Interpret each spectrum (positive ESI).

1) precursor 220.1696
220.1695[100] C14H22NO+ precursor
202.1590[45] C14H20N+
187.1356[2]
172.1120[3] C12H14N+
162.1277[16] C11H16N+
160.1120[2] C11H14N+
159.1042[1]
138.0913[1]
134.0963[3] C9H12N+
121.0885[11] C8H11N+•
Annotation?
C14H22NO+; most likely C14H21NO as [M+H]+. No structure assigned. Eluted at 154 s.

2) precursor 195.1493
195.1492[100] C11H19N2O+ precursor
177.1382[3] C11H17N2+
177.1025[4]
177.0903[5]
159.0804[3]
149.1071[3] C9H13N2+
149.0957[5] C10H13O+
139.0501[6]
135.0802[2] C9H11O+
131.0855[5] C10H11+
127.1117[7] C8H15O+
121.1012[2] C9H13+
117.0698[2] C9H9+
111.0552[3] C5H7N2O+
111.0438[2]
109.9586[1]
107.0855[4] C8H11+
107.0493[1] C7H7O+
105.0699[2] C8H9+
99.0804[4] C6H11O+
97.0648[1] C6H9O+
95.0603[2] C5H7N2+
95.0491[3] C6H7O+
93.0699[4] C7H9+
91.0542[3] C7H7+
83.0492[2]
81.0699[2] C6H9+
81.0447[6] C4H5N2+
81.0337[2] C5H5O+
79.0543[4] C6H7+
71.0856[12] C5H11+
70.0652[2] C4H8N+
69.0448[25] C3H5N2+
67.0543[4] C5H7+
55.0546[2] C4H7+
55.0182[1] C3H3O+
Which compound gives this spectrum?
Best ion formula, uncertain: C11H19N2O+. Eluted at 157 s.

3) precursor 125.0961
125.0965[100] C8H13O+ precursor
109.0652[3]
107.0855[28] C8H11+
107.0604[3]
105.0698[4]
97.1012[29] C7H13+
97.0762[4]
97.0650[4] C6H9O+
97.0285[5]
95.0857[3]
91.0543[8] C7H7+
83.0855[7] C6H11+
83.0491[23] C5H7O+
82.0650[4]
81.0699[45] C6H9+
79.0543[41] C6H7+
69.0700[17] C5H9+
69.0336[8] C4H5O+
67.0544[17] C5H7+
57.0338[5] C3H5O+
56.0498[4]
55.0546[89] C4H7+
55.0182[19] C3H3O+
53.0389[3]
What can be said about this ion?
Composition C8H13O+; not identified further. Possibly formed in the source. Eluted at 157 s.

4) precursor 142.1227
142.1227[100] C8H16NO+ precursor
125.0961[42] C8H13O+
124.1119[5] C8H14N+
113.9637[5]
107.0855[11] C8H11+
100.1121[16] C6H14N+
100.0757[7] C5H10NO+
97.1012[83] C7H13+
96.0887[6]
86.0600[29] C4H8NO+
84.0807[5] C5H10N+
83.0855[80] C6H11+
83.0490[4] C5H7O+
81.0698[8] C6H9+
79.0543[8] C6H7+
72.0806[5] C4H10N+
72.0444[4] C3H6NO+
70.0652[4] C4H8N+
69.0700[11] C5H9+
69.0336[10] C4H5O+
67.0541[3]
57.0702[17] C4H9+
55.0546[78] C4H7+
55.0182[9] C3H3O+
Best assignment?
Composition C8H16NO+; not identified further. Possibly formed in the source. Eluted at 156 s.

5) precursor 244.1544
244.1535[34] C12H22NO4+ precursor
226.1436[8] C12H20NO3+
208.1333[7] C12H18NO2+
189.1124[6] C9H17O4+
184.1333[100] C10H18NO2+
171.1016[7] C9H15O3+
170.1176[41] C9H16NO2+
166.1227[16] C10H16NO+
156.1381[5] C9H18NO+
153.0910[7] C9H13O2+
152.1069[6] C9H14NO+
142.1228[6] C8H16NO+
138.1277[6] C9H16N+
135.0805[8] C9H11O+
130.0500[7] C5H8NO3+
125.0961[19] C8H13O+
124.1121[7] C8H14N+
121.1012[5] C9H13+
109.1012[5] C8H13+
107.0856[18] C8H11+
97.1012[18] C7H13+
95.0855[16] C7H11+
93.0699[11] C7H9+
90.0550[7] C3H8NO2+
88.0393[7] C3H6NO2+
86.0601[4] C4H8NO+
84.0445[5] C4H6NO+
83.0855[11] C6H11+
82.0652[5] C5H8N+
81.0699[12] C6H9+
79.0543[17] C6H7+
70.0652[4]
69.0700[5] C5H9+
67.0544[13] C5H7+
57.0338[6] C3H5O+
55.0551[16] C4H7+
Best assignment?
Composition C12H22NO4+; not identified further. Eluted at 153 s.

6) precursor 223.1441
223.1441[100] C12H19N2O2+ precursor
205.1352[3]
177.1381[2]
137.0598[2] C8H9O2+
109.1012[4] C8H13+
109.0648[3] C7H9O+
95.0855[11] C7H11+
95.0492[2]
93.0699[3] C7H9+
91.0542[2]
85.0284[2]
81.0699[3] C6H9+
79.0542[2]
71.0492[2]
69.0448[58] C3H5N2+
67.0544[9] C5H7+
55.0546[4] C4H7+
What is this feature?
Composition C12H19N2O2+; not identified further. Eluted at 157 s.

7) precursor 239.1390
239.1389[100] C12H19N2O3+ precursor
221.1286[10] C12H17N2O2+
99.0804[4] C6H11O+
95.0602[2] C5H7N2+
71.0856[15] C5H11+
69.0448[35] C3H5N2+
67.0543[2] C5H7+
Annotation?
C12H19N2O3+; most likely C12H18N2O3 as [M+H]+. No structure assigned. Eluted at 155 s.

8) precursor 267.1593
249.1516[64]
249.1239[21]
231.1391[28]
209.1172[100] C12H17O3+
191.1065[37] C12H15O2+
189.1266[23] C13H17O+
167.1066[38] C10H15O2+
149.0961[40] C10H13O+
145.1014[23] C11H13+
131.0856[23] C10H11+
125.0598[36] C7H9O2+
123.0804[41] C8H11O+
121.1011[26] C9H13+
119.0854[27] C9H11+
113.0709[21]
111.0805[24] C7H11O+
109.0648[40] C7H9O+
107.0856[30] C8H11+
105.0699[27] C8H9+
101.0597[24] C5H9O2+
99.0441[44] C5H7O2+
97.0649[32] C6H9O+
95.0856[47] C7H11+
95.0604[88]
95.0493[34] C6H7O+
93.0700[33] C7H9+
91.0543[24] C7H7+
85.0648[21] C5H9O+
83.0604[61]
83.0493[22] C5H7O+
81.0700[48] C6H9+
79.0543[30] C6H7+
71.0492[22] C4H7O+
69.0449[58]
67.0544[36] C5H7+
55.0546[35] C4H7+
Identity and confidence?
Composition C15H23O4+; not identified further. Eluted at 154 s.

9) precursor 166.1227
166.1227[100] C10H16NO+ precursor
148.1120[5] C10H14N+
148.0754[2]
124.0758[61] C7H10NO+
123.0679[18] C7H9NO+•
120.0810[5] C8H10N+
120.0445[3]
96.0808[17] C6H10N+
79.0543[4] C6H7+
Which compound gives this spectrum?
Composition C10H16NO+; not identified further. May be an in-source fragment of scan 5. Eluted at 152 s.

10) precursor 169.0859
169.0856[4] C9H13O3+ precursor
151.1229[15]
151.0754[17] C9H11O2+
125.0597[4] C7H9O2+
123.0804[100] C8H11O+
105.0699[17] C8H9+
97.0648[3]
95.0855[80] C7H11+
95.0605[3]
93.0699[4] C7H9+
81.0699[21] C6H9+
79.0543[28] C6H7+
67.0544[15] C5H7+
Best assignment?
Composition C9H13O3+; not identified further. Eluted at 154 s.

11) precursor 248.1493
230.1382[62] C11H20NO4+
230.0811[24]
213.1122[100] C11H17O4+
212.1275[44] C11H18NO3+
195.1017[65] C11H15O3+
188.1280[27] C9H18NO3+
185.1174[61] C10H17O3+
184.1332[40] C10H18NO2+
177.0912[85] C11H13O2+
170.1171[29] C9H16NO2+
167.1066[90] C10H15O2+
159.0808[24] C11H11O+
149.0962[76] C10H13O+
142.1226[79] C8H16NO+
139.1120[27] C9H15O+
131.0854[45] C10H11+
124.1123[22] C8H14N+
121.1012[54] C9H13+
107.0856[89] C8H11+
106.0499[97] C3H8NO3+
105.0699[30] C8H9+
95.0856[64] C7H11+
93.0699[59] C7H9+
91.0542[36] C7H7+
90.0551[22] C3H8NO2+
88.0392[55] C3H6NO2+
85.0284[27] C4H5O2+
83.0491[24] C5H7O+
81.0699[46] C6H9+
79.0543[63] C6H7+
76.0394[21] C2H6NO2+
69.0701[35] C5H9+
69.0449[25]
67.0544[43] C5H7+
60.0447[27] C2H6NO+
55.0545[54] C4H7+
Which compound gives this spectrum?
C11H22NO5+; most likely C11H21NO5 as [M+H]+. No structure assigned. Eluted at 155 s.

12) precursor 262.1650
262.1653[100] C12H24NO5+ precursor
244.1544[23] C12H22NO4+
226.1437[18] C12H20NO3+
216.1595[13] C11H22NO3+
208.1331[6] C12H18NO2+
202.1439[41] C10H20NO3+
198.1491[13] C11H20NO2+
184.1334[75] C10H18NO2+
182.1540[11] C11H20NO+
180.1384[8] C11H18NO+
166.1227[11] C10H16NO+
160.0607[8] C6H10NO4+
156.1384[59] C9H18NO+
152.1436[6] C10H18N+
138.1279[16] C9H16N+
137.0965[3] C9H13O+
121.1011[4] C9H13+
119.0856[3] C9H11+
114.0551[9] C5H8NO2+
113.0708[4]
112.1122[5] C7H14N+
109.1014[4] C8H13+
95.0856[25] C7H11+
93.0700[10] C7H9+
90.0550[13] C3H8NO2+
88.0393[9] C3H6NO2+
84.0445[3] C4H6NO+
82.0652[4] C5H8N+
81.0699[9] C6H9+
79.0543[5] C6H7+
71.0493[6] C4H7O+
70.0652[9] C4H8N+
69.0700[5] C5H9+
67.0544[9] C5H7+
60.0447[10] C2H6NO+
55.0546[5] C4H7+
What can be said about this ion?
C12H24NO5+; most likely C12H23NO5 as [M+H]+. No structure assigned. Eluted at 153 s.

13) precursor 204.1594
204.1593[42] C10H22NO3+ precursor
187.0965[51]
186.1489[58] C10H20NO2+
169.0859[25]
168.1381[8] C10H18NO+
158.1172[6] C8H16NO2+
151.1117[7] C10H15O+
151.0754[27]
144.1383[100] C8H18NO+
141.0910[19] C8H13O2+
140.1433[12] C9H18N+
138.0550[6]
133.1012[12] C10H13+
130.1226[11] C7H16NO+
128.1434[10] C8H18N+
126.1277[82] C8H16N+
126.0550[5]
123.0804[70] C8H11O+
118.0651[6]
109.1012[48] C8H13+
107.0855[8] C8H11+
105.0699[13] C8H9+
100.1120[10] C6H14N+
95.0855[45] C7H11+
88.0393[41] C3H6NO2+
84.0444[5] C4H6NO+
83.0855[9] C6H11+
81.0699[39] C6H9+
79.0543[14] C6H7+
76.0394[5] C2H6NO2+
71.0492[8] C4H7O+
70.0652[8] C4H8N+
69.0700[9] C5H9+
67.0544[37] C5H7+
56.0498[9] C3H6N+
55.0546[15] C4H7+
Annotation?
C10H22NO3+; most likely C10H21NO3 as [M+H]+. No structure assigned. Eluted at 157 s.
Structure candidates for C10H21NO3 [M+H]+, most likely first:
CCCCCCC(O)C(N)CC(=O)O (in silico): 0.08
CCCCCC(O)CC(N)CC(=O)O (in silico): 0.07
other: 0.85

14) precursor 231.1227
231.1219[54] C11H19O5+ precursor
213.1120[34] C11H17O4+
195.1018[5] C11H15O3+
185.1178[5] C10H17O3+
177.0910[5]
175.0965[39] C8H15O4+
167.1066[15] C10H15O2+
157.0859[36] C8H13O3+
149.0961[11] C10H13O+
139.1118[4] C9H15O+
139.0755[8] C8H11O2+
131.0856[8]
129.0910[7] C7H13O2+
125.0961[3]
121.1011[21]
121.0647[5] C8H9O+
111.0804[32] C7H11O+
107.0856[10]
97.0648[4] C6H9O+
95.0855[8] C7H11+
95.0491[3] C6H7O+
93.0699[17] C7H9+
91.0542[5] C7H7+
89.0346[7]
83.0855[100] C6H11+
83.0492[4]
81.0700[5] C6H9+
79.0543[11] C6H7+
69.0700[27] C5H9+
67.0544[9] C5H7+
57.0338[15]
55.0546[50] C4H7+
55.0182[6] C3H3O+
Annotation?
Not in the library, but it fragments like Suberyl glycine (O=C(O)CCCCCCC(O)=NCC(=O)O) offset by -0.9952 = +CH -N. That gives C11H18O5 ([M+H]+). The formula is firmer than the structure. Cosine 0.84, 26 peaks. Eluted at 156 s.

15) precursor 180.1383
180.1381[100] C11H18NO+ precursor
163.1332[5]
162.1277[8] C11H16N+
162.0912[2]
162.0548[1]
152.1069[1] C9H14NO+
138.0911[1] C8H12NO+
138.0552[1]
137.0835[1]
136.0756[1] C8H10NO+
134.0961[1] C9H12N+
134.0600[1]
124.0758[1]
124.0393[2]
123.0678[18] C7H9NO+•
122.0601[1] C7H8NO+
120.0809[1] C8H10N+
110.0602[1] C6H8NO+
109.0522[3] C6H7NO+•
108.0443[1] C6H6NO+
107.0702[7]
106.0652[2] C7H8N+
101.0961[3] C6H13O+
95.0729[1]
94.0650[1] C6H8N+
93.0573[2] C6H7N+•
89.0597[12]
83.0855[2] C6H11+
81.0699[1]
57.0702[6] C4H9+
55.0546[4] C4H7+
Which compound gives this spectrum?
Composition C11H18NO+; not identified further. Eluted at 157 s.

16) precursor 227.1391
227.1392[73] C11H19N2O3+ precursor
209.1657[4]
209.1290[10] C11H17N2O2+
209.0956[3]
181.1336[48] C10H17N2O+
165.1386[3]
163.1231[9] C10H15N2+
125.0710[56] C6H9N2O+
114.0914[100] C6H12NO+
111.0804[3]
109.0760[5] C6H9N2+
98.9842[18]
96.0682[9]
95.0604[5] C5H7N2+
86.0600[4]
83.0855[6] C6H11+
69.0448[5] C3H5N2+
55.0546[7] C4H7+
Which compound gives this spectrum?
C11H19N2O3+; most likely C11H18N2O3 as [M+H]+. No structure assigned. Eluted at 153 s.

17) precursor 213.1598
213.1598[92] C11H21N2O2+ precursor
195.1493[100] C11H19N2O+
195.1151[6]
177.1388[9] C11H17N2+
177.0906[9]
167.1065[3]
159.0805[3]
149.0962[9] C10H13O+
139.1118[10] C9H15O+
139.0501[5]
131.0856[5] C10H11+
121.1012[4] C9H13+
111.0553[3]
109.0761[5] C6H9N2+
107.0855[10] C8H11+
105.0700[4]
97.0761[21] C5H9N2+
96.0682[40]
95.0855[5] C7H11+
95.0604[9] C5H7N2+
95.0493[5] C6H7O+
93.0699[9] C7H9+
91.0542[4]
83.0856[9] C6H11+
83.0603[7] C4H7N2+
83.0492[4] C5H7O+
81.0699[4] C6H9+
81.0447[3]
79.0543[8] C6H7+
75.0554[12] C2H7N2O+
69.0700[4]
69.0448[4]
69.0336[4]
67.0544[6] C5H7+
55.0546[8] C4H7+
Annotation?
Best ion formula, uncertain: C11H21N2O2+. Eluted at 154 s.

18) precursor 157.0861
157.0844[13] C8H13O3+ precursor
139.0754[8] C8H11O2+
129.1021[3]
116.1070[32]
112.0755[3]
111.0805[16] C7H11O+
97.0648[18] C6H9O+
95.0856[5] C7H11+
93.0699[14] C7H9+
91.0542[3]
87.0805[5] C5H11O+
86.0965[4]
83.0855[100] C6H11+
79.0543[4] C6H7+
69.0700[52] C5H9+
67.0544[6] C5H7+
55.0546[94] C4H7+
55.0182[14] C3H3O+
Identity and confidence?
Composition C8H13O3+; not identified further. Co-elutes with scan 14, which gives this ion as a fragment: possibly formed in the source. Eluted at 158 s.

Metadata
Mass spectrometer: Q Exactive
Study design: Mouse large intestine, cecum and colon content extracts were profiled by untargeted LC-MS/MS to map gut metabolites in Chagas disease. Infected and uninfected mice were sampled at 12 and 89 days post infection, at several positions along the large intestine.
Run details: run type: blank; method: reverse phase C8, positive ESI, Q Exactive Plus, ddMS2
Project: Mice GIMap Large-Intestine Positive
